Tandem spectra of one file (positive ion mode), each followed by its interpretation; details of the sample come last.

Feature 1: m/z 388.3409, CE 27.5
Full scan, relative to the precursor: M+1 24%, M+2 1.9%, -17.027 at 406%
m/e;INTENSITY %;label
57.0702;14;C4H9+
60.0810;6;
71.0855;23;C5H11+
85.0282;41;C4H5O2+
101.0595;17;C5H9O2+
111.0439;25;C6H7O2+
129.0543;93;C6H9O3+
145.0491;8;C6H9O4+
147.0648;100;C6H11O4+
-> The ion is C22H46NO4+. Likely class: Fatty Acyls. Eluted at 3.5 min.

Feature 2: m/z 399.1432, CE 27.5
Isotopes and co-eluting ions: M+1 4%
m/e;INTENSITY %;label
56.0497;3;C3H6N+
57.0702;5;C4H9+
71.0856;12;C5H11+
85.1011;5;
97.0283;24;C5H5O2+
101.0596;5;
102.0549;28;C4H8NO2+
111.0438;7;C6H7O2+
129.0543;11;
136.0616;45;C5H6N5+ protonated adenine
145.0316;2;C6H9O2S+
147.0651;7;
180.9046;2;
250.0929;100;C10H12N5O3+ (*CC1OC(n2cnc3c(N)ncnc32)C(O)C1O)
298.0959;14;C11H16N5O3S+
-> [M+H]+ of S-adenosyl-L-methionine (C15H22N6O5S); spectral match. C[S+](CCC(N)C(=O)[O-])CC1OC(n2cnc3c(N)ncnc32)C(O)C1O. Class: Nucleosides, nucleotides, and analogues / 5-deoxyribonucleosides. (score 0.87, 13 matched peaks). Eluted at 3.5 min.

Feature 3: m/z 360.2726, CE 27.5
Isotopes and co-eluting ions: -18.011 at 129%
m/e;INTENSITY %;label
60.0810;15;C3H10N+
85.0283;89;C4H5O2+
144.1020;3;
145.0492;26;C6H9O4+
163.0750;3;
163.1476;3;
206.2557;3;
211.7880;4;
214.9665;3;
228.8484;3;
242.9719;3;
283.1888;5;
295.9260;3;
305.1934;3;
360.2739;100;precursor
-> Fragments are those of a acylcarnitine. Mass fits CAR 12:0;O, C19H37NO5, as [M+H]+. Eluted at 3.4 min.

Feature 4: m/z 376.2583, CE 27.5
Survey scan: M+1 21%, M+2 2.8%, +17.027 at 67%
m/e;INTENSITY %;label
57.0703;1;C4H9+
94.0606;1;
209.1278;1;C11H17N2O2+
292.2021;2;C16H26N3O2+
293.1855;5;C16H25N2O3+
302.1855;5;C17H24N3O2+
358.2482;2;C21H32N3O2+
376.2585;100;precursor
-> The ion is C21H34N3O3+. Likely class: Benzene and substituted derivatives. Eluted at 3.5 min.

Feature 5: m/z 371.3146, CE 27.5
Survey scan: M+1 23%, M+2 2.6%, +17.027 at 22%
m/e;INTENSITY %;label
55.0545;2;C4H7+
57.0702;17;C4H9+ (*CCCC)
71.0855;25;C5H11+
101.0596;29;C5H9O2+
111.0439;35;C6H7O2+
129.0544;100;C6H9O3+
147.0649;95;C6H11O4+
-> Di(2-ethylhexyl) adipate, C22H42O4, [M+H]+, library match (level 2). SMILES CCCCC(CC)COC(=O)CCCCC(=O)OCC(CC)CCCC. Belongs to Fatty Acyls. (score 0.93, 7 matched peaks). Eluted at 3.5 min.

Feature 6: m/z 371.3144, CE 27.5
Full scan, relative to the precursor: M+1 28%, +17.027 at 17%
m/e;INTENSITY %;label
55.0545;2;C4H7+
57.0702;16;C4H9+ (*CCCC)
71.0855;26;C5H11+
83.0490;2;
101.0596;29;C5H9O2+
111.0439;37;C6H7O2+
120.9658;2;
129.0543;100;C6H9O3+
147.0649;90;C6H11O4+
-> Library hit: Di(2-ethylhexyl) adipate; C22H42O4; [M+H]+; CCCCC(CC)COC(=O)CCCCC(=O)OCC(CC)CCCC. Belongs to Lipids and lipid-like molecules / Fatty Acyls. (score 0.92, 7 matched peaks). Eluted at 3.3 min.

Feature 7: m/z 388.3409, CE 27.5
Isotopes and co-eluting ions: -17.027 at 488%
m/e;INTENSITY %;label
57.0702;14;C4H9+
71.0856;26;C5H11+
85.0284;4;C4H5O2+
89.0596;4;
98.9842;3;
101.0597;16;C5H9O2+
111.0440;20;C6H7O2+
129.0544;96;C6H9O3+
133.0855;5;
147.0649;100;C6H11O4+
241.1789;3;
-> The ion is C22H46NO4+. Likely class: Fatty Acyls. Eluted at 3.3 min.

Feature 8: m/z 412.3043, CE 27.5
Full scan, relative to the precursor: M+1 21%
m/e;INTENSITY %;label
60.0810;21;C3H10N+
67.0542;2;
81.0698;6;C6H9+
85.0283;88;C4H5O2+
95.0854;7;C7H11+
107.0852;2;
109.1009;6;C8H13+
121.1010;7;C9H13+
135.1165;4;C10H15+
144.1015;6;C7H14NO2+
145.0491;14;C6H9O4+
191.1794;9;C14H23+
412.3047;100;precursor
-> Lipid: CAR 16:2;O (C23H41NO5, [M+H]+). Eluted at 3.3 min.

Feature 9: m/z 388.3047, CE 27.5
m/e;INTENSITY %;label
57.0702;14;C4H9+
60.0811;6;C3H10N+
71.0855;20;C5H11+
85.0283;43;C4H5O2+
89.0595;3;
101.0596;13;C5H9O2+
111.0438;23;C6H7O2+
129.0544;93;C6H9O3+
133.0861;2;
145.0492;7;C6H9O4+
147.0649;100;C6H11O4+
209.1893;3;
241.1788;3;
311.2220;3;
388.3046;49;precursor
-> The ion is C21H42NO5+. Eluted at 3.5 min.

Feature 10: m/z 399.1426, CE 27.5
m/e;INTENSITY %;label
56.0499;3;C3H6N+
71.0857;6;
85.1011;5;
97.0283;23;C5H5O2+
102.0548;28;C4H8NO2+ (*CCC(N)C(=O)O)
129.0541;8;
132.0765;4;
136.0616;52;C5H6N5+ protonated adenine
145.0316;5;C6H9O2S+
147.0652;6;
250.0929;100;C10H12N5O3+ (*CC1OC(n2cnc3c(N)ncnc32)C(O)C1O)
296.2956;3;
298.0959;13;C11H16N5O3S+
-> Putatively S-adenosyl-L-methionine (C15H23N6O5S, [M]+): C[S+](CCC(N)C(=O)O)CC1OC(n2cnc3c(N)ncnc32)C(O)C1O. (5-deoxyribonucleosides). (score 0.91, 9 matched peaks). Eluted at 3.3 min.

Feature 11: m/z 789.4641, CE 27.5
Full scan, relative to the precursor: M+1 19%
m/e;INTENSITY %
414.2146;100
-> Unknown. Eluted at 3.3 min.

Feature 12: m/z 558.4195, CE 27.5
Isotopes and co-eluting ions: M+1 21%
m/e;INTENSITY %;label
57.0337;3;
59.0494;100;C3H7O+
89.0597;4;C4H9O2+ (*COC(C)CO)
99.0804;5;C6H11O+
115.0748;4;C6H11O2+
117.0907;62;C6H13O2+
132.0763;3;
171.1375;13;C10H19O2+
175.1324;15;C9H19O3+
184.0732;4;
215.1286;3;
243.8451;3;
258.8059;3;
327.9342;3;
431.9954;3;
454.0686;3;
-> [M+NH4]+ of C27H56O10: PPG (9), CC(O)COC(C)COC(C)COC(C)COC(C)COC(C)COC(C)COC(C)COC(C)CO. Likely class: Organooxygen compounds. Eluted at 3.2 min.
Chance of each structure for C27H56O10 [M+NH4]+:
  PPG (9), CC(O)COC(C)COC(C)COC(C)COC(C)COC(C)COC(C)COC(C)COC(C)CO 0.95
  other 0.05

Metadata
Mass spectrometer: Thermo Q Exactive Orbitrap
Method: positive mode
Run type: pooled QC
Run details: sample source: Heart; material: Heart; chromatography: Reversed phase; Imtakt Cadenza CD-C18 (150 x 2.1mm, 3um)
Study: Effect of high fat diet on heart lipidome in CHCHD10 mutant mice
